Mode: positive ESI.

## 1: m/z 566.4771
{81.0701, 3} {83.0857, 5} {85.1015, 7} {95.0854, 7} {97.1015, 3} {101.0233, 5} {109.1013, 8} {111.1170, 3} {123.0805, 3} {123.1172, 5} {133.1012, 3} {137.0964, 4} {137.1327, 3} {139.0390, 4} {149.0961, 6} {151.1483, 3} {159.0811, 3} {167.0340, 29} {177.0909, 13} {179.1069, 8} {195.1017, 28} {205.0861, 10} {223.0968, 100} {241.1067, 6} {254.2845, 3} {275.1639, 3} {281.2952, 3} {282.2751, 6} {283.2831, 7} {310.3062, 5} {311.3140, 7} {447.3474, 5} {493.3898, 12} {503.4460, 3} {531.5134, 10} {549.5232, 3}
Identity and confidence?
C34H64NO5+; most likely C34H60O5 as [M+NH4]+. No structure assigned. Eluted at 6.9 min.
Fragment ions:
- m/z 83.0857 C6H11+
- m/z 85.1015 C6H13+
- m/z 95.0854 C7H11+
- m/z 101.0233 C4H5O3+
- m/z 109.1013 C8H13+
- m/z 123.1172 C9H15+
- m/z 137.0964 C9H13O+
- m/z 149.0961 C10H13O+
- m/z 167.0340 C8H7O4+
- m/z 177.0909 C11H13O2+
- m/z 179.1069 C11H15O2+
- m/z 195.1017 C11H15O3+
- m/z 205.0861 C12H13O3+
- m/z 223.0968 C12H15O4+
- m/z 241.1067 C12H17O5+
- m/z 493.3898 C30H53O5+ (loss of C4H11N)

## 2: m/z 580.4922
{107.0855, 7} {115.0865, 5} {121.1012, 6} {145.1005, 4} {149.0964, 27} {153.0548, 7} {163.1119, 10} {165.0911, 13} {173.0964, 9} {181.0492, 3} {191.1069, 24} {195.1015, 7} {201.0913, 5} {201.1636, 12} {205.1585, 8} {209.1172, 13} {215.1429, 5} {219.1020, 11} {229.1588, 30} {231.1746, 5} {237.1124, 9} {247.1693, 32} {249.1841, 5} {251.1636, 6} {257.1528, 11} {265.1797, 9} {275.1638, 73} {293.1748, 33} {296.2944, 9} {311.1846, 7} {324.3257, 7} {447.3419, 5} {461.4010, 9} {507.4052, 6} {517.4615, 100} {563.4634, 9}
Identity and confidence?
C35H66NO5+; most likely C35H62O5 as [M+NH4]+. No structure assigned. Eluted at 7.3 min.
Fragment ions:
- m/z 107.0855 C8H11+
- m/z 121.1012 C9H13+
- m/z 145.1005 C11H13+
- m/z 149.0964 C10H13O+
- m/z 153.0548 C8H9O3+
- m/z 163.1119 C11H15O+
- m/z 165.0911 C10H13O2+
- m/z 173.0964 C12H13O+
- m/z 191.1069 C12H15O2+
- m/z 195.1015 C11H15O3+
- m/z 201.0913 C13H13O2+
- m/z 201.1636 C15H21+
- m/z 205.1585 C14H21O+
- m/z 209.1172 C12H17O3+
- m/z 215.1429 C15H19O+
- m/z 219.1020 C13H15O3+
- m/z 229.1588 C16H21O+
- m/z 231.1746 C16H23O+
- m/z 237.1124 C13H17O4+
- m/z 247.1693 C16H23O2+
- m/z 249.1841 C16H25O2+
- m/z 251.1636 C15H23O3+
- m/z 257.1528 C17H21O2+
- m/z 265.1797 C16H25O3+
- m/z 275.1638 C17H23O3+
- m/z 293.1748 C17H25O4+
- m/z 296.2944 C19H38NO+
- m/z 311.1846 C17H27O5+
- m/z 324.3257 C21H42NO+
- m/z 461.4010 C30H53O3+ (loss of C5H13NO2)
- m/z 507.4052 C31H55O5+ (loss of C4H11N)
- m/z 517.4615 C34H61O3+ (loss of CH5NO2)

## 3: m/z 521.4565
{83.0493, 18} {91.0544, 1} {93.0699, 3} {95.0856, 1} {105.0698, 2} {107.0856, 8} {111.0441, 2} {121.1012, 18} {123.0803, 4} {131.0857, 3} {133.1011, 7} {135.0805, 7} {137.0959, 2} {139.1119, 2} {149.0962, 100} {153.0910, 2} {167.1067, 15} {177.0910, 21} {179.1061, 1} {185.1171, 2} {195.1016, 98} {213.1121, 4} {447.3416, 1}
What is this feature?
Tentative composition C33H61O4+. Eluted at 7.7 min.
Fragment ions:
- m/z 83.0493 C5H7O+
- m/z 107.0856 C8H11+
- m/z 121.1012 C9H13+
- m/z 123.0803 C8H11O+
- m/z 133.1011 C10H13+
- m/z 135.0805 C9H11O+
- m/z 149.0962 C10H13O+
- m/z 167.1067 C10H15O2+
- m/z 177.0910 C11H13O2+
- m/z 195.1016 C11H15O3+
- m/z 213.1121 C11H17O4+

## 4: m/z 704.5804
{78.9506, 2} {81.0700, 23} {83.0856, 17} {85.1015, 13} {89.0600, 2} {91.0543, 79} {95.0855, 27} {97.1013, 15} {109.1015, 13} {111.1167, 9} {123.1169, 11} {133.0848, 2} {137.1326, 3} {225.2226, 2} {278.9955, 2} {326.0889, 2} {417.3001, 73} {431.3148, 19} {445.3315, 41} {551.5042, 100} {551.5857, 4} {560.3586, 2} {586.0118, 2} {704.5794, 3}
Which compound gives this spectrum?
C43H78NO6+; most likely C43H74O6 as [M+NH4]+. No structure assigned. Eluted at 7.6 min.
Ranked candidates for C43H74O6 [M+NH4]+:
- 29% CCCCCCCCCCCCCCCC(=O)OCC(COC(=O)CCCCCCCCCCCCCCC)OC(=O)Cc1ccccc1
- 9% CCCCCCCCCCCCCCCC(=O)OCC(COC(=O)Cc1ccccc1)OC(=O)CCCCCCCCCCCCCCC (in silico)
- 62% other
Fragment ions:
- m/z 81.0700 C6H9+
- m/z 83.0856 C6H11+
- m/z 85.1015 C6H13+
- m/z 91.0543 C7H7+
- m/z 95.0855 C7H11+
- m/z 97.1013 C7H13+
- m/z 109.1015 C8H13+
- m/z 111.1167 C8H15+
- m/z 123.1169 C9H15+
- m/z 417.3001 C26H41O4+
- m/z 431.3148 C27H43O4+
- m/z 445.3315 C28H45O4+
- m/z 551.5042 C35H67O4+ (loss of C8H11NO2)
- m/z 704.5794 C43H78NO6+ precursor

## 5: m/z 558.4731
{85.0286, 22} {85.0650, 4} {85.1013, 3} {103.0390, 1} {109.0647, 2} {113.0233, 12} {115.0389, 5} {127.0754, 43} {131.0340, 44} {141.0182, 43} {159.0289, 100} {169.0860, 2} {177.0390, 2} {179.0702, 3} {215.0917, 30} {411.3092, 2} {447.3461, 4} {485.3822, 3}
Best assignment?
C32H64NO6+; most likely C32H60O6 as [M+NH4]+. No structure assigned. Likely class: Fatty Acyls. Eluted at 7.4 min.
Fragment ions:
- m/z 85.0286 C4H5O2+
- m/z 85.0650 C5H9O+
- m/z 113.0233 C5H5O3+
- m/z 115.0389 C5H7O3+
- m/z 127.0754 C7H11O2+
- m/z 131.0340 C5H7O4+
- m/z 141.0182 C6H5O4+
- m/z 159.0289 C6H7O5+
- m/z 215.0917 C10H15O5+

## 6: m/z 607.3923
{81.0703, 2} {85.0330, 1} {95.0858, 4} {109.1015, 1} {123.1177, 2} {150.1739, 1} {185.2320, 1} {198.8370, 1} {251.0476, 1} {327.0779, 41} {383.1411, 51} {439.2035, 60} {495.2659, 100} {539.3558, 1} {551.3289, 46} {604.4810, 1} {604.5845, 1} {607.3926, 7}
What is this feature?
C38H56O4P+; most likely C38H55O4P as [M+H]+. No structure assigned. Likely class: Organic phosphoric acids and derivatives. Eluted at 6.9 min.
Ranked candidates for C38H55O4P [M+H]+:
- 15% CC(C)(C)c1ccc(OP(=O)(Oc2ccc(C(C)(C)C)cc2C(C)(C)C)Oc2ccc(C(C)(C)C)cc2C(C)(C)C)cc1 (in silico)
- 14% (2-tert-butylphenyl) bis(2,4-ditert-butylphenyl) phosphate, CC(C)(C)c1ccc(OP(=O)(Oc2ccccc2C(C)(C)C)Oc2ccc(C(C)(C)C)cc2C(C)(C)C)c(C(C)(C)C)c1
- 71% other
Fragment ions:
- m/z 95.0858 C7H11+
- m/z 327.0779 C18H16O4P+
- m/z 383.1411 C22H24O4P+
- m/z 439.2035 C26H32O4P+ (loss of C12H24)
- m/z 495.2659 C30H40O4P+ (loss of C8H16)
- m/z 551.3289 C34H48O4P+ (loss of C4H8)
- m/z 607.3926 C38H56O4P+ precursor

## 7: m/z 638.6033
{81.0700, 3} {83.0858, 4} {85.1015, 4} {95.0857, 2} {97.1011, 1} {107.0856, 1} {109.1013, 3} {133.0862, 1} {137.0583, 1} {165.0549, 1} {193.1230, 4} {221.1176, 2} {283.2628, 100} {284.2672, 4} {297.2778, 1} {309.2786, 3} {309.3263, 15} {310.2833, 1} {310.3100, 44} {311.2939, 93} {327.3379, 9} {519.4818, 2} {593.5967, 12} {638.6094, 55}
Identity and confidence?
No confident match or formula. Eluted at 6.8 min.

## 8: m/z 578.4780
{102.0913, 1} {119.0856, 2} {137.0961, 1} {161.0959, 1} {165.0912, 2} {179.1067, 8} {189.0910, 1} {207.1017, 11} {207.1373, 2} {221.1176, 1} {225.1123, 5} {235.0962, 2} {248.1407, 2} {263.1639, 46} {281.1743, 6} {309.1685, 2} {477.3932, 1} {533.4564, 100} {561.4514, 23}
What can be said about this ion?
C35H64NO5+; most likely C35H60O5 as [M+NH4]+. No structure assigned. Eluted at 7.6 min.
Fragment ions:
- m/z 179.1067 C11H15O2+
- m/z 207.1017 C12H15O3+
- m/z 225.1123 C12H17O4+
- m/z 263.1639 C16H23O3+
- m/z 281.1743 C16H25O4+
- m/z 533.4564 C34H61O4+ (loss of CH3NO)
- m/z 561.4514 C35H61O5+ (loss of NH3)

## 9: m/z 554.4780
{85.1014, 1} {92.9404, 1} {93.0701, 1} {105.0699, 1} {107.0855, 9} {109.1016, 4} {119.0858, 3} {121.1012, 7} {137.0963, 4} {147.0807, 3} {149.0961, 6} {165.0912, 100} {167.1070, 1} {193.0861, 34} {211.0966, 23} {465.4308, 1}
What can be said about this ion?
The ion is C33H64NO5+. Eluted at 7.3 min.
Fragment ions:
- m/z 107.0855 C8H11+
- m/z 121.1012 C9H13+
- m/z 137.0963 C9H13O+
- m/z 149.0961 C10H13O+
- m/z 165.0912 C10H13O2+
- m/z 193.0861 C11H13O3+
- m/z 211.0966 C11H15O4+

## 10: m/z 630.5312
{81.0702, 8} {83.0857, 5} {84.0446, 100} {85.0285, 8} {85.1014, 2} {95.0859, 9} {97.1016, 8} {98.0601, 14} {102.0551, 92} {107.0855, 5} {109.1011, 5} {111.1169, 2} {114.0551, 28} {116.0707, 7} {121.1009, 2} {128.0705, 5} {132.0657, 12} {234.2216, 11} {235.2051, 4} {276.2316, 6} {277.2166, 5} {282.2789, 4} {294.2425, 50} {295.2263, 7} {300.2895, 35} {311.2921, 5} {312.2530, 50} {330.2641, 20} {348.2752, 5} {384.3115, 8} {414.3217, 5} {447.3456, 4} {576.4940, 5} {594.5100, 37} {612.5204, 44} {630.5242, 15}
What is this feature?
C36H72NO7+; most likely C36H71NO7 as [M+H]+. No structure assigned. Eluted at 6.6 min.
Fragment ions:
- m/z 81.0702 C6H9+
- m/z 83.0857 C6H11+
- m/z 84.0446 C4H6NO+
- m/z 85.0285 C4H5O2+
- m/z 95.0859 C7H11+
- m/z 97.1016 C7H13+
- m/z 98.0601 C5H8NO+
- m/z 102.0551 C4H8NO2+
- m/z 107.0855 C8H11+
- m/z 109.1011 C8H13+
- m/z 114.0551 C5H8NO2+
- m/z 116.0707 C5H10NO2+
- m/z 128.0705 C6H10NO2+
- m/z 132.0657 C5H10NO3+
- m/z 234.2216 C16H28N+
- m/z 235.2051 C16H27O+
- m/z 276.2316 C18H30NO+
- m/z 277.2166 C18H29O2+
- m/z 282.2789 C18H36NO+
- m/z 294.2425 C18H32NO2+
- m/z 295.2263 C18H31O3+
- m/z 300.2895 C18H38NO2+
- m/z 312.2530 C18H34NO3+
- m/z 330.2641 C18H36NO4+
- m/z 348.2752 C18H38NO5+
- m/z 384.3115 C22H42NO4+
- m/z 414.3217 C23H44NO5+
- m/z 594.5100 C36H68NO5+ (loss of 2 H2O)
- m/z 612.5204 C36H70NO6+ (loss of H2O)
- m/z 630.5242 C36H72NO7+ precursor

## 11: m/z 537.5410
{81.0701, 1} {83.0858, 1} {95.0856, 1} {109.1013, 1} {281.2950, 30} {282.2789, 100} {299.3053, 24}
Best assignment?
Unassigned. Eluted at 7.2 min.

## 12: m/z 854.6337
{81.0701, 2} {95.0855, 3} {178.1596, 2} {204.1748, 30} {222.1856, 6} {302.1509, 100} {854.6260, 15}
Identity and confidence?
Unassigned. Eluted at 7.5 min.

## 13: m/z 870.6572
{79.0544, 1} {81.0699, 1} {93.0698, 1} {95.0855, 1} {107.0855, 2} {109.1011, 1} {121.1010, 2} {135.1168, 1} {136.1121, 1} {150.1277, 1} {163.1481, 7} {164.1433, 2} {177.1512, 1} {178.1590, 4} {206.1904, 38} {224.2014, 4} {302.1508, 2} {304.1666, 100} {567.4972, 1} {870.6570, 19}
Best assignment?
Unknown. Eluted at 6.7 min.

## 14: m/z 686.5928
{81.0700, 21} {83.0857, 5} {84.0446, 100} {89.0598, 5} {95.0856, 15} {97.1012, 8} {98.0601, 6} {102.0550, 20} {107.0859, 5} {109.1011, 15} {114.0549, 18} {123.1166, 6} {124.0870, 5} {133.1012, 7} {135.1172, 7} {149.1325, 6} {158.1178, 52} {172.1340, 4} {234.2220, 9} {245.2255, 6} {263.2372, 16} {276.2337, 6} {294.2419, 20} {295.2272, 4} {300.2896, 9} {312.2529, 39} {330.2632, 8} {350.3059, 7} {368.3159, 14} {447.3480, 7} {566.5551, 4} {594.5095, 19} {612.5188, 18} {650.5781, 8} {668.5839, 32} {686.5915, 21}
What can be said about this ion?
Tentative composition C40H80NO7+. Eluted at 7.4 min.
Fragment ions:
- m/z 81.0700 C6H9+
- m/z 83.0857 C6H11+
- m/z 95.0856 C7H11+
- m/z 97.1012 C7H13+
- m/z 107.0859 C8H11+
- m/z 109.1011 C8H13+
- m/z 123.1166 C9H15+
- m/z 133.1012 C10H13+
- m/z 135.1172 C10H15+
- m/z 149.1325 C11H17+
- m/z 158.1178 C8H16NO2+
- m/z 172.1340 C9H18NO2+
- m/z 234.2220 C16H28N+
- m/z 245.2255 C18H29+
- m/z 263.2372 C18H31O+
- m/z 276.2337 C18H30NO+
- m/z 294.2419 C18H32NO2+
- m/z 295.2272 C18H31O3+
- m/z 300.2896 C18H38NO2+
- m/z 312.2529 C18H34NO3+
- m/z 330.2632 C18H36NO4+
- m/z 350.3059 C22H40NO2+
- m/z 368.3159 C22H42NO3+
- m/z 612.5188 C36H70NO6+ (loss of C4H10O)
- m/z 668.5839 C40H78NO6+ (loss of H2O)
- m/z 686.5915 C40H80NO7+ precursor

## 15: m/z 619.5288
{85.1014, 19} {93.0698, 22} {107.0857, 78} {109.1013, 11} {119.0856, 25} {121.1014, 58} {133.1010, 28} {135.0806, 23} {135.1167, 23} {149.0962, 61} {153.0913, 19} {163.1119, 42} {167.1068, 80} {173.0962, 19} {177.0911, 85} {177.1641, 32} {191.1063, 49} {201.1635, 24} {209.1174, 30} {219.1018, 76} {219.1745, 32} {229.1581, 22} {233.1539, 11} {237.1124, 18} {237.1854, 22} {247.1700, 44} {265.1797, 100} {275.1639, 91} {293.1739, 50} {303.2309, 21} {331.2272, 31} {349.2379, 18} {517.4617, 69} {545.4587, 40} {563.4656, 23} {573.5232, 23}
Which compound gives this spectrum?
Tentative composition C39H71O5+. This ion alone may not settle the call. Eluted at 7.6 min.
Fragment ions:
- m/z 85.1014 C6H13+
- m/z 93.0698 C7H9+
- m/z 107.0857 C8H11+
- m/z 109.1013 C8H13+
- m/z 119.0856 C9H11+
- m/z 121.1014 C9H13+
- m/z 133.1010 C10H13+
- m/z 135.0806 C9H11O+
- m/z 135.1167 C10H15+
- m/z 149.0962 C10H13O+
- m/z 153.0913 C9H13O2+
- m/z 163.1119 C11H15O+
- m/z 167.1068 C10H15O2+
- m/z 173.0962 C12H13O+
- m/z 177.0911 C11H13O2+
- m/z 177.1641 C13H21+
- m/z 191.1063 C12H15O2+
- m/z 201.1635 C15H21+
- m/z 209.1174 C12H17O3+
- m/z 219.1018 C13H15O3+
- m/z 219.1745 C15H23O+
- m/z 229.1581 C16H21O+
- m/z 233.1539 C15H21O2+
- m/z 237.1124 C13H17O4+
- m/z 237.1854 C15H25O2+
- m/z 247.1700 C16H23O2+
- m/z 265.1797 C16H25O3+
- m/z 275.1639 C17H23O3+
- m/z 293.1739 C17H25O4+
- m/z 303.2309 C20H31O2+
- m/z 331.2272 C21H31O3+
- m/z 349.2379 C21H33O4+
- m/z 517.4617 C34H61O3+ (loss of C5H10O2)
- m/z 545.4587 C35H61O4+ (loss of C4H10O)
- m/z 563.4656 C35H63O5+ (loss of C4H8)
- m/z 573.5232 C38H69O3+ (loss of CH2O2)

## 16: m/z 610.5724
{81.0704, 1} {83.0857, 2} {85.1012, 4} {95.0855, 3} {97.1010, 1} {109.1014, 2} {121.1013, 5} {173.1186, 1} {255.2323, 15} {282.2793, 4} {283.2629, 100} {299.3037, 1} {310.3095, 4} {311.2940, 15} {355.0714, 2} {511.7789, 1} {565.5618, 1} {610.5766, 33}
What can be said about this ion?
No confident match or formula. Eluted at 6.6 min.

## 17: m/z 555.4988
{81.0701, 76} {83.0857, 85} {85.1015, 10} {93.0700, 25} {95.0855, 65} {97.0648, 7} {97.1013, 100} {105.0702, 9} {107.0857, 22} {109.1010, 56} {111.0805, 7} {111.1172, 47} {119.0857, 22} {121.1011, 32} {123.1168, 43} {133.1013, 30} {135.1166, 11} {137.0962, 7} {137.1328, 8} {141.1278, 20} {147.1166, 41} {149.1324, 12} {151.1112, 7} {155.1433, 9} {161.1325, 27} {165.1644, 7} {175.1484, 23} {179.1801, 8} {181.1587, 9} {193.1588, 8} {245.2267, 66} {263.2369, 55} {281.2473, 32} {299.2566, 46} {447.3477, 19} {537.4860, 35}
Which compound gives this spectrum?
C34H67O5+; most likely C34H66O5 as [M+H]+. No structure assigned. Eluted at 7.0 min.
Fragment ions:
- m/z 81.0701 C6H9+
- m/z 83.0857 C6H11+
- m/z 85.1015 C6H13+
- m/z 93.0700 C7H9+
- m/z 95.0855 C7H11+
- m/z 97.0648 C6H9O+
- m/z 97.1013 C7H13+
- m/z 105.0702 C8H9+
- m/z 107.0857 C8H11+
- m/z 109.1010 C8H13+
- m/z 111.0805 C7H11O+
- m/z 111.1172 C8H15+
- m/z 119.0857 C9H11+
- m/z 121.1011 C9H13+
- m/z 123.1168 C9H15+
- m/z 133.1013 C10H13+
- m/z 135.1166 C10H15+
- m/z 137.0962 C9H13O+
- m/z 137.1328 C10H17+
- m/z 141.1278 C9H17O+
- m/z 147.1166 C11H15+
- m/z 149.1324 C11H17+
- m/z 151.1112 C10H15O+
- m/z 155.1433 C10H19O+
- m/z 161.1325 C12H17+
- m/z 165.1644 C12H21+
- m/z 175.1484 C13H19+
- m/z 179.1801 C13H23+
- m/z 181.1587 C12H21O+
- m/z 193.1588 C13H21O+
- m/z 245.2267 C18H29+
- m/z 263.2369 C18H31O+
- m/z 281.2473 C18H33O2+
- m/z 537.4860 C34H65O4+ (loss of H2O)

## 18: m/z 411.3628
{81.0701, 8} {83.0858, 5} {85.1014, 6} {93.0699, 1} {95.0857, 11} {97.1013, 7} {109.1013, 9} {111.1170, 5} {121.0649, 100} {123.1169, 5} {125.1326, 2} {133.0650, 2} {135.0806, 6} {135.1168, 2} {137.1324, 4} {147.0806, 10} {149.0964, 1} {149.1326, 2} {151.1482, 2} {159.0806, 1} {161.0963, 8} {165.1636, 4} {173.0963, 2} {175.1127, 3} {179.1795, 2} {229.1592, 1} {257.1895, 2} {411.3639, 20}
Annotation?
The ion is C29H47O+. Eluted at 7.1 min.
Fragment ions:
- m/z 81.0701 C6H9+
- m/z 83.0858 C6H11+
- m/z 85.1014 C6H13+
- m/z 95.0857 C7H11+
- m/z 97.1013 C7H13+
- m/z 109.1013 C8H13+
- m/z 111.1170 C8H15+
- m/z 121.0649 C8H9O+
- m/z 123.1169 C9H15+
- m/z 135.0806 C9H11O+
- m/z 147.0806 C10H11O+
- m/z 161.0963 C11H13O+
- m/z 411.3639 C29H47O+ precursor

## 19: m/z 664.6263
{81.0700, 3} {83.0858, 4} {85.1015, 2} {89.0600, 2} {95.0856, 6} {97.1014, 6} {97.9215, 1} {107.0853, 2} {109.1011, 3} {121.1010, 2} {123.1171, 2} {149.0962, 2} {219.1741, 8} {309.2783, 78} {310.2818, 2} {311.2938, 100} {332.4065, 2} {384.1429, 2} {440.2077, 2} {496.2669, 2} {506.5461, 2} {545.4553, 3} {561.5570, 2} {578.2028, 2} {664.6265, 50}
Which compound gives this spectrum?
C42H82NO4+; most likely C42H82NO4 as [M]+. No structure assigned. Eluted at 7.4 min.
Ranked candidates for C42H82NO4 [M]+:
- 21% CCCCCCCCC=CCCCCCCCC(=O)OCC[N+](C)(C)CCOC(=O)CCCCCCCCCCCCCCCCC (in silico)
- 79% other
Fragment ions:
- m/z 95.0856 C7H11+
- m/z 97.1014 C7H13+
- m/z 219.1741 C15H23O+
- m/z 309.2783 C20H37O2+
- m/z 311.2938 C20H39O2+
- m/z 664.6265 C42H82NO4+ precursor

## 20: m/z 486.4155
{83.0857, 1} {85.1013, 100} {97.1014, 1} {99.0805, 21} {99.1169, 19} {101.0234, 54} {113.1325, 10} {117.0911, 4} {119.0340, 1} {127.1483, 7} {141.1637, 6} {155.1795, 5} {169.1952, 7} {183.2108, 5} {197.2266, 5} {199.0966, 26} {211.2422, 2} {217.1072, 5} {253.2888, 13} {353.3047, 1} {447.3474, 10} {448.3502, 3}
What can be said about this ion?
C28H56NO5+; most likely C28H52O5 as [M+NH4]+. No structure assigned. Eluted at 6.5 min.
Fragment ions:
- m/z 85.1013 C6H13+
- m/z 99.0805 C6H11O+
- m/z 99.1169 C7H15+
- m/z 101.0234 C4H5O3+
- m/z 113.1325 C8H17+
- m/z 117.0911 C6H13O2+
- m/z 127.1483 C9H19+
- m/z 141.1637 C10H21+
- m/z 155.1795 C11H23+
- m/z 169.1952 C12H25+
- m/z 183.2108 C13H27+
- m/z 197.2266 C14H29+
- m/z 199.0966 C10H15O4+
- m/z 217.1072 C10H17O5+
- m/z 253.2888 C18H37+

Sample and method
Source: Amycolatopsis
Acquired on: Q-Exactive
Study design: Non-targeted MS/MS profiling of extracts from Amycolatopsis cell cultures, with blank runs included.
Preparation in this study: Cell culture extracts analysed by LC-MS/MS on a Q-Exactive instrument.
Method: Q-Exactive LC-MS/MS
Material: cell culture extract
Project: Amycolatopsis Extracts
